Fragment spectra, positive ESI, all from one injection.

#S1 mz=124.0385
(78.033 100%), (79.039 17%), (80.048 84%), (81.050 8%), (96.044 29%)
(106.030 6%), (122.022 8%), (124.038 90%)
Putatively nicotinic acid (C6H5NO2, [M+H]+): O=C(O)c1cccnc1. Compound class: Pyridines and derivatives. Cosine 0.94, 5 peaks. tR 18 s.
Annotated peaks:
- 124.038 = precursor
- 96.044 = C5H6NO+ (loss of CO)
- 80.048 = C5H6N+ (loss of CO2)
- 78.033 = C5H4N+ (loss of CH2O2)

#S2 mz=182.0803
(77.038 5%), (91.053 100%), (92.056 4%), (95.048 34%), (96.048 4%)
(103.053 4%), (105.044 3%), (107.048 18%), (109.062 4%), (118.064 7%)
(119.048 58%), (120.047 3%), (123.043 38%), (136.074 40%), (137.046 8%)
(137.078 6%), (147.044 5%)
C9H11NO3, seen as [M+H]+. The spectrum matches Tyrosine, NC(Cc1ccc(O)cc1)C(=O)O (MSI level 2). Belongs to Organic acids and derivatives > Carboxylic acids and derivatives. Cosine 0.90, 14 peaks. tR 20 s.
Annotated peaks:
- 147.044 = C9H7O2+ (loss of H2O + NH3)
- 136.074 = C8H10NO+ tyrosine immonium
- 123.043 = C7H7O2+ (loss of C2H5NO)
- 119.048 = C8H7O+ (loss of CH5NO2)
- 118.064 = C8H8N+ (loss of CH2O2 + H2O)
- 107.048 = C7H7O+ hydroxybenzyl
- 103.053 = C8H7+ (loss of CH5NO3)
- 95.048 = C6H7O+ (*c1ccc(O)cc1)
- 91.053 = C7H7+ benzyl/tropylium
- 77.038 = C6H5+ phenyl

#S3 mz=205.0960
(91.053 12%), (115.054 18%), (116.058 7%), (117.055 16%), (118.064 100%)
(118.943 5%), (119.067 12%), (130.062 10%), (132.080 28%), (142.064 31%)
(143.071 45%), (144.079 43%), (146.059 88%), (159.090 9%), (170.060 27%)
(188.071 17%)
Tryptophan, C11H12N2O2, [M+H]+, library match (level 2). SMILES NC(Cc1c[nH]c2ccccc12)C(=O)O. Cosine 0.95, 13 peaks. tR 56 s.
Annotated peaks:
- 170.060 = C11H8NO+ (loss of H2O + NH3)
- 159.090 = C10H11N2+ tryptophan immonium
- 146.059 = C9H8NO+ (loss of C2H5NO)
- 144.079 = C10H10N+ (loss of CH3NO2)
- 143.071 = C10H9N+•
- 142.064 = C10H8N+ (loss of CH5NO2)
- 132.080 = C9H10N+ (*Cc1c[nH]c2ccccc12)
- 118.064 = C8H8N+ (*c1c[nH]c2ccccc12)
- 115.054 = C9H7+ (loss of C2H6N2O2)
- 91.053 = C7H7+

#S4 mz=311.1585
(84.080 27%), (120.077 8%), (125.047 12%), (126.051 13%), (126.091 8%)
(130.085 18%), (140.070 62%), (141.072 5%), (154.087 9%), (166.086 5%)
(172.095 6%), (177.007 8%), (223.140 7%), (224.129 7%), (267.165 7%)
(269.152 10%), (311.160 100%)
Ion C15H23N2O5+, likely [M+H]+ of C15H22N2O5; structure open. Estimated probability 0.93. tR 64 s.
Annotated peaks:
- 311.160 = precursor
- 172.095 = C8H14NO3+
- 166.086 = C9H12NO2+
- 140.070 = C7H10NO2+
- 130.085 = C6H12NO2+
- 126.091 = C7H12NO+
- 125.047 = C6H7NO2+•
- 84.080 = C5H10N+
Candidates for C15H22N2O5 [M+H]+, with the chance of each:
- 7% COc1cn(CCCCC(NC(C)=O)C(=O)O)c(C)cc1=O (in silico)
- 3% CCc1c(O)c(=O)ccn1CCCCC(NC(C)=O)C(=O)O (in silico)
- 90% something else

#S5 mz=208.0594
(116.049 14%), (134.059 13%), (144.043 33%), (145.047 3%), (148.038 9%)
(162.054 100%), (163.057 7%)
Ion C10H10NO4+, likely [M+H]+ of C10H9NO4; structure open. Class: Indoles and derivatives. Estimated probability 1.00. tR 94 s.
Annotated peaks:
- 162.054 = C9H8NO2+ (loss of CH2O2)
- 148.038 = C8H6NO2+ (loss of C2H4O2)
- 144.043 = C9H6NO+ (loss of CH2O2 + H2O)
- 134.059 = C8H8NO+ (loss of C2H2O3)
- 116.049 = C8H6N+ (loss of C2H4O4)
Candidates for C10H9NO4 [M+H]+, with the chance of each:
- 14% 2-(7-hydroxy-2-oxo-1,3-dihydroindol-3-yl)acetic acid, O=C(O)CC1C(=O)Nc2c(O)cccc21
- 5% 2-(6-hydroxy-2-oxo-1,3-dihydroindol-3-yl)acetic acid, O=C(O)CC1C(=O)Nc2cc(O)ccc21
- 3% 2-(5-hydroxy-2-oxo-1,3-dihydroindol-3-yl)acetic acid, O=C(O)CC1C(=O)Nc2ccc(O)cc21 (in silico)
- 78% something else

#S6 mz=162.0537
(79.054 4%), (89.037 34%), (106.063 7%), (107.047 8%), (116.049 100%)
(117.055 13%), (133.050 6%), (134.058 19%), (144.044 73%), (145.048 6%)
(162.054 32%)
Composition C9H8NO2+; not identified further. Class: Quinolines and derivatives. Estimated probability 1.00. tR 94 s.
Annotated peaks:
- 162.054 = precursor
- 144.044 = C9H6NO+ (loss of H2O)
- 134.058 = C8H8NO+ (loss of CO)
- 116.049 = C8H6N+ (loss of CH2O2)
- 107.047 = C7H7O+ (loss of C2HNO)
- 89.037 = C7H5+ (loss of C2H3NO2)

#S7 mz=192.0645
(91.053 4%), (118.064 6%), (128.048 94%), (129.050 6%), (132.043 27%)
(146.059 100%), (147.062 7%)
[M+H]+, C10H9NO3, O=C(O)CC1C(=O)Nc2ccccc21, (2-oxo-2,3-dihydro-1H-indol-3-yl)acetic acid [level 2]. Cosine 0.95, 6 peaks. tR 152 s.
Annotated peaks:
- 146.059 = C9H8NO+ (loss of CH2O2)
- 132.043 = C8H6NO+ (*C1C(=O)Nc2ccccc21)
- 128.048 = C9H6N+ (loss of CH2O2 + H2O)
- 118.064 = C8H8N+ (loss of C2H2O3)
- 91.053 = C7H7+ benzyl/tropylium

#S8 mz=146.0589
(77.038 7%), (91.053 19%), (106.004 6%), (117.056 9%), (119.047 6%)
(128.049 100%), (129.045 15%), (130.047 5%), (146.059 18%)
Composition C9H8NO+; not identified further. Class: Isoquinolines and derivatives. May be an in-source fragment. Estimated probability 1.00. tR 152 s.
Annotated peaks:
- 146.059 = precursor
- 128.049 = C9H6N+ (loss of H2O)
- 119.047 = C8H7O+ (loss of HCN)
- 91.053 = C7H7+ (loss of C2HNO)
- 77.038 = C6H5+ (loss of C3H3NO)

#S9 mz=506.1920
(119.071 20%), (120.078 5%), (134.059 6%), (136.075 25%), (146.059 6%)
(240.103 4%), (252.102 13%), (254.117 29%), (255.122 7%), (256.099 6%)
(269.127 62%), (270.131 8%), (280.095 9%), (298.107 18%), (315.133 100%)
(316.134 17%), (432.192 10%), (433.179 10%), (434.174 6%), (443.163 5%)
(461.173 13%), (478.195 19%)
Ion C27H28N3O7+, likely [M+H]+ of C27H27N3O7; structure open. Class: Carboxylic acids and derivatives. Estimated probability 0.99. tR 164 s.
Annotated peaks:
- 478.195 = C26H28N3O6+ (loss of CO)
- 315.133 = C17H19N2O4+
- 280.095 = C17H14NO3+
- 269.127 = C16H17N2O2+
- 254.117 = C16H16NO2+
- 146.059 = C9H8NO+
- 136.075 = C8H10NO+
- 134.059 = C8H8NO+
- 119.071 = C8H9N+•
Candidates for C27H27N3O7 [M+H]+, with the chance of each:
- 14% NC1Cc2ccc(O)c(c2)Oc2ccc(cc2)CC(C(=O)O)NC(=O)C(Cc2ccc(O)cc2)NC1=O (in silico)
- 3% NC1Cc2ccc(cc2)Oc2cc(ccc2O)CC(C(=O)O)N=C(O)C(Cc2ccc(O)cc2)N=C1O (in silico)
- 83% something else

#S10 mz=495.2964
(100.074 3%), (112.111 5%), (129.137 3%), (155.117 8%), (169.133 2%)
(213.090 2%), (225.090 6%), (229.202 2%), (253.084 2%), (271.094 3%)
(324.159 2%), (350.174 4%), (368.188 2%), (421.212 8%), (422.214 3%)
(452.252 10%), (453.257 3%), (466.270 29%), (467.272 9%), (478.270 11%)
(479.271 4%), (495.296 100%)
Ion C28H39N4O4+, likely [M+H]+ of C28H38N4O4; structure open. Estimated probability 0.94. tR 167 s.
Annotated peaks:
- 495.296 = precursor
- 466.270 = C27H36N3O4+ (loss of CH3N)
- 452.252 = C26H34N3O4+ (loss of C2H5N)
- 350.174 = C22H24NO3+
- 324.159 = C20H22NO3+
- 253.084 = C16H13O3+
- 225.090 = C15H13O2+
- 213.090 = C14H13O2+
- 169.133 = C9H17N2O+
- 155.117 = C8H15N2O+
- 129.137 = C7H17N2+
- 112.111 = C7H14N+
- 100.074 = C5H10NO+
Candidates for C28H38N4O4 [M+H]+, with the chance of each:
- 14% O=C1CC2NCCCNCCCCN(CCCN1)C(=O)CCc1ccc(O)c(c1)Oc1ccc2cc1 (in silico)
- 3% O=C1CC2NCCCNCCCCN(CCCN1)C(=O)C(Cc1ccc(O)cc1)c1cc2ccc1O (in silico)
- 83% something else

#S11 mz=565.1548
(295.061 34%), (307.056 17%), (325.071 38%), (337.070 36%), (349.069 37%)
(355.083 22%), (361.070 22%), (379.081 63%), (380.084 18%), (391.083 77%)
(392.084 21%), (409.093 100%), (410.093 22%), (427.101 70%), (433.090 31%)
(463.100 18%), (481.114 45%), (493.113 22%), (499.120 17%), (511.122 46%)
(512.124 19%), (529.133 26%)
Level 2: Isoschaftoside | C26H28O14 | [M+H]+ | O=c1cc(-c2ccc(O)cc2)oc2c(C3OC(CO)C(O)C(O)C3O)c(O)c(C3OCC(O)C(O)C3O)c(O)c12 The spectrum does not separate it from Schaftoside (O=c1cc(-c2ccc(O)cc2)oc2c(C3OCC(O)C(O)C3O)c(O)c(C3OC(CO)C(O)C(O)C3O)c(O)c12). tR 185 s.
Annotated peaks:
- 529.133 = C26H25O12+ (loss of 2 H2O)
- 511.122 = C26H23O11+ (loss of 3 H2O)
- 499.120 = C25H23O11+ (loss of CH6O3)
- 493.113 = C26H21O10+ (loss of H8O4)
- 463.100 = C25H19O9+
- 433.090 = C24H17O8+
- 427.101 = C22H19O9+
- 409.093 = C15H21O13+
- 391.083 = C15H19O12+
- 379.081 = C14H19O12+
- 355.083 = C12H19O12+
- 337.070 = C19H13O6+
- 307.056 = C18H11O5+

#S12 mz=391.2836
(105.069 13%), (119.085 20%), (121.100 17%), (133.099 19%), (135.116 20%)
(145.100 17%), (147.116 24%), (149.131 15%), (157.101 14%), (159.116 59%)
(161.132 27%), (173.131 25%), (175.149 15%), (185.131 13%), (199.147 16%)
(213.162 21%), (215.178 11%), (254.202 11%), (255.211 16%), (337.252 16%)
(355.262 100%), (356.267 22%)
Ion C24H39O4+, likely [M+H]+ of C24H38O4; structure open. Estimated probability 0.81. tR 287 s.
Annotated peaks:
- 355.262 = C24H35O2+ (loss of 2 H2O)
- 337.252 = C24H33O+ (loss of 3 H2O)
- 254.202 = C19H26+•
- 215.178 = C16H23+
- 213.162 = C16H21+
- 199.147 = C15H19+
- 185.131 = C14H17+
- 173.131 = C13H17+
- 161.132 = C12H17+
- 159.116 = C12H15+
- 157.101 = C12H13+
- 149.131 = C11H17+
- 147.116 = C11H15+
- 145.100 = C11H13+
- 135.116 = C10H15+
- 133.099 = C10H13+
- 121.100 = C9H13+
- 119.085 = C9H11+
- 105.069 = C8H9+
Candidates, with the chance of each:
- 16% CC(CCC(=O)O)C1CCC2C3CC(=O)C4CC(O)CCC4(C)C3CCC12C as [M+H]+
- 6% 3beta,7beta-Dihydroxychol-5-en-24-oic Acid, CC(CCC(=O)O)C1CCC2C3C(O)C=C4CC(O)CCC4(C)C3CCC12C as [M+H]+
- 4% Muricholic acid, CC(CCC(=O)O)C1CCC2C3C(O)C(O)C4CC(O)CCC4(C)C3CCC12C as [M+H-H2O]+
- 4% 12alpha-hydroxy-3-oxo-5beta-cholan-24-oate, CC(CCC(=O)O)C1CCC2C3CCC4CC(=O)CCC4(C)C3CC(O)C12C as [M+H]+
- 70% something else

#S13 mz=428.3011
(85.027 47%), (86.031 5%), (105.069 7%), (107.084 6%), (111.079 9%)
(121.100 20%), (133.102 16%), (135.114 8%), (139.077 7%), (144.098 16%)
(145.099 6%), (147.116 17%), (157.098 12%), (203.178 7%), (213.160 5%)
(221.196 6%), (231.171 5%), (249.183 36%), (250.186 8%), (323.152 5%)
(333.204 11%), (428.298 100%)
Composition C23H42NO6+; not identified further. Estimated probability 0.96. tR 295 s.
Annotated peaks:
- 428.298 = precursor
- 333.204 = C20H29O4+ (loss of C3H13NO2)
- 249.183 = C16H25O2+
- 231.171 = C16H23O+
- 203.178 = C15H23+
- 147.116 = C11H15+
- 121.100 = C9H13+
- 111.079 = C7H11O+
- 107.084 = C8H11+
- 105.069 = C8H9+
- 85.027 = C4H5O2+

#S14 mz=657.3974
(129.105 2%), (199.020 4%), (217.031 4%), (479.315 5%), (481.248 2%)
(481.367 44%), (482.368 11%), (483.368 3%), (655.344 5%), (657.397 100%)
Ion C36H58NaO9+, likely [M+Na]+ of C36H58O9; structure open. Estimated probability 0.96. tR 347 s.
Annotated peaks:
- 657.397 = precursor
- 483.368 = C28H51O6+
- 479.315 = C24H47O9+
- 217.031 = C6H10NaO7+
- 199.020 = C6H8NaO6+

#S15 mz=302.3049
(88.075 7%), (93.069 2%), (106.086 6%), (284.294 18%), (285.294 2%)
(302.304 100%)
Ion C18H40NO2+, likely [M+H]+ of C18H39NO2; structure open. Estimated probability 0.91. tR 347 s.
Annotated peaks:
- 302.304 = precursor
- 284.294 = C18H38NO+ (loss of H2O)
- 106.086 = C4H12NO2+
- 93.069 = C7H9+
- 88.075 = C4H10NO+

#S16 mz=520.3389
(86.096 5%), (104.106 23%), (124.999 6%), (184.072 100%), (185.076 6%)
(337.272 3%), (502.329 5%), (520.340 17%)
[M+H]+ of LPC 18:2, C26H50NO7P (rule-based lipid annotation). tR 378 s.
Annotated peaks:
- 520.340 = precursor
- 184.072 = C5H15NO4P+
- 124.999 = C2H6O4P+
- 104.106 = C5H14NO+
- 86.096 = C5H12N+

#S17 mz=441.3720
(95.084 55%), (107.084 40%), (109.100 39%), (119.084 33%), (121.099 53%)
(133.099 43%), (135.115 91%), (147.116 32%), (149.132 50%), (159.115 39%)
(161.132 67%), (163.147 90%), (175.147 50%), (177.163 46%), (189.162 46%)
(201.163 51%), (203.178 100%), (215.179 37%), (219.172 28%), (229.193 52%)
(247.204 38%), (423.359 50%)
Level 2: Soyaspongenol C | C30H48O2 | [M+H]+ | C1(C)(CO)C(O)CCC2(C)C1CCC1(C)C2CC=C2C3CC(C)(C)C=CC3(C)CCC21C. tR 435 s.
Annotated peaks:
- 423.359 = C30H47O+ (loss of H2O)
- 247.204 = C17H27O+
- 229.193 = C17H25+
- 219.172 = C15H23O+
- 215.179 = C16H23+
- 203.178 = C15H23+
- 201.163 = C15H21+
- 189.162 = C14H21+
- 177.163 = C13H21+
- 175.147 = C13H19+
- 163.147 = C12H19+
- 161.132 = C12H17+
- 159.115 = C12H15+
- 149.132 = C11H17+
- 147.116 = C11H15+
- 135.115 = C10H15+
- 133.099 = C10H13+
- 121.099 = C9H13+
- 119.084 = C9H11+
- 109.100 = C8H13+
- 107.084 = C8H11+
- 95.084 = C7H11+

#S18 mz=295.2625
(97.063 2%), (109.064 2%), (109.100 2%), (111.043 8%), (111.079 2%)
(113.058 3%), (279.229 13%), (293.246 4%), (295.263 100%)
Composition C19H35O2+; not identified further. Estimated probability 0.93. tR 448 s.
Annotated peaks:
- 295.263 = precursor
- 279.229 = C18H31O2+ (loss of CH4)
- 113.058 = C6H9O2+
- 111.079 = C7H11O+
- 111.043 = C6H7O2+
- 109.100 = C8H13+
- 109.064 = C7H9O+
- 97.063 = C6H9O+

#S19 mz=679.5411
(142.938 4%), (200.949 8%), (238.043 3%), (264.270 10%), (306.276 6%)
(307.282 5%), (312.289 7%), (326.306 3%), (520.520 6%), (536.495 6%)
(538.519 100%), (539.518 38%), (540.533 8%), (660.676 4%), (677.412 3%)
Ion C36H76N2O7P+, likely [M+H]+ of C36H75N2O7P; structure open. Class: Organic phosphoric acids and derivatives. Estimated probability 0.93. tR 552 s.
Annotated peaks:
- 540.533 = C34H70NO3+
- 312.289 = C19H38NO2+
- 306.276 = C20H36NO+

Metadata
Organism: Mus musculus
MS platform: maXis
Material: feces
Sex: male
Extract: 50% methanol
Method: C18 reverse phase, positive ESI, Bruker maXis Impact
Time: day 15
Health: healthy
Treatment: Salmonella infection
Dataset: SEED - Mouse Fecal Samples
